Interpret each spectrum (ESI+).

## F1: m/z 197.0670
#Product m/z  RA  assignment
93.0345  32
97.0274  25
111.0440  39
112.0495  51  C4H6N3O+ (loss of C3H3NO2)
121.0301  159
140.0457  999  C5H6N3O2+ (loss of C2H3NO)
141.0483  81
158.0571  26
182.0438  123  C6H6N4O3+•
197.0672  215  C7H9N4O3+ precursor
Result: [M+H]+, C7H8N4O3, Cn1c(=O)[nH]c2[nH]c(=O)n(C)c2c1=O, 1,7-dimethyluric acid [level 2] Isomers are not excluded. tR 0.8 min.

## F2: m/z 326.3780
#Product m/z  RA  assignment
184.2063  36  C12H26N+ (loss of C10H22)
186.2218  220  C12H28N+ (loss of C10H20)
187.2264  33
326.3774  999  C22H48N+ precursor
Result: [M]+ of C22H48N: Didecyl-dimethylammonium, CCCCCCCCCC[N+](C)(C)CCCCCCCCCC, or an isomer much like it. Likely class: Organonitrogen compounds. (p = 0.96). tR 7.4 min.
Candidates for C22H48N [M]+, with the chance of each: Didecyl-dimethylammonium, CCCCCCCCCC[N+](C)(C)CCCCCCCCCC: 0.96; not listed: 0.04

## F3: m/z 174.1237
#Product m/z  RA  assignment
69.0369  52
71.0604  535  C3H7N2+ (loss of C4H9NO2)
82.0534  57
86.0602  255  C4H8NO+ (loss of C3H8N2O)
87.0442  975  C4H7O2+ (loss of C3H9N3)
97.0784  138
104.0662  48
120.0764  59  C3H10N3O2+ (loss of C4H6)
125.0705  268  C6H9N2O+ (loss of CH7NO)
174.1246  999  C7H16N3O2+ precursor
Result: Ion C7H16N3O2+, likely [M+H]+ of C7H15N3O2; structure open. Likely class: Carboxylic acids and derivatives. (p = 0.98). tR 0.3 min.

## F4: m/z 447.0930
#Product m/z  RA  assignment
99.0806  42  C6H11O+
149.0599  44  C9H9O2+
271.0606  999  C15H11O5+ (loss of C6H8O6)
272.0667  210
274.1455  42
Result: Composition C21H19O11+; not identified further. Likely class: Flavonoids. (p = 1.00). tR 3.4 min.
Candidates for C21H18O11 [M+H]+, with the chance of each: baicalin, O=C(O)C1OC(Oc2cc3oc(-c4ccccc4)cc(=O)c3c(O)c2O)C(O)C(O)C1O: 0.27; apigenin-7-O-glucuronide, O=C(O)C1OC(Oc2cc(O)c3c(=O)cc(-c4ccc(O)cc4)oc3c2)C(O)C(O)C1O: 0.05; not listed: 0.68

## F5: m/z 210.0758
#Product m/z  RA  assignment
77.0374  100
92.0205  53
105.0431  166
107.0485  80  C7H7O+ (loss of C3H5NO3)
125.0606  102  C7H9O2+ (loss of C3H3NO2)
135.0438  999  C8H7O2+ (loss of C2H5NO2)
136.0490  68
139.0765  61
Result: Composition C10H12NO4+; not identified further. (p = 0.99). tR 2.5 min.

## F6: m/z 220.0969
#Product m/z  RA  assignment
91.0546  156  C7H7+ (loss of C5H7NO3)
105.0700  15
115.0535  449  C9H7+ (loss of C3H7NO3)
116.0597  59
117.0706  33
135.0785  20
145.0649  999  C10H9O+ (loss of C2H5NO2)
146.0671  78
Result: Composition C12H14NO3+; not identified further. (p = 1.00). tR 3.9 min.

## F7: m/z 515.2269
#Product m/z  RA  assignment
131.0715  120
163.0009  61  C6H4NaO4+
199.0207  324  C6H8NaO6+
217.0315  819  C6H10NaO7+
218.0336  60
300.2440  127  C21H32O+•
339.1934  456  C20H28NaO3+ (loss of C6H8O6)
340.1978  256
447.2948  232
515.2222  999  C26H36NaO9+ precursor
Result: Ion C26H36NaO9+, likely [M+Na]+ of C26H36O9; structure open. (p = 0.91). tR 4.9 min.

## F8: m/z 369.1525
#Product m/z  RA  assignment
98.9741  19
157.0119  21
163.0009  52  C6H4NaO4+
181.0111  92  C6H6NaO5+ (loss of C10H20O3)
193.1203  999  C10H18NaO2+ (loss of C6H8O6)
194.1238  92
199.0210  232  C6H8NaO6+ (loss of C10H18O2)
217.0328  44  C6H10NaO7+ (loss of C10H16O)
235.1351  24
369.1538  772  C16H26NaO8+ precursor
Result: Ion C16H26NaO8+, likely [M+Na]+ of C16H26O8; structure open. (p = 0.95). tR 3.5 min.

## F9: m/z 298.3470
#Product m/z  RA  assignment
156.1729  23
158.1909  90  C10H24N+ (loss of C10H20)
186.2207  138  C12H28N+ (loss of C8H16)
298.3468  999  C20H44N+ precursor
Result: Composition C20H44N+; not identified further. Likely class: Organonitrogen compounds. (p = 1.00). tR 6.8 min.

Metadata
Organism: Homo sapiens
Mass spectrometer: maXis
Sample: treatment: storage in freezer for 3 months; material: urine
Dataset: Urine Storage Study 5.16.22
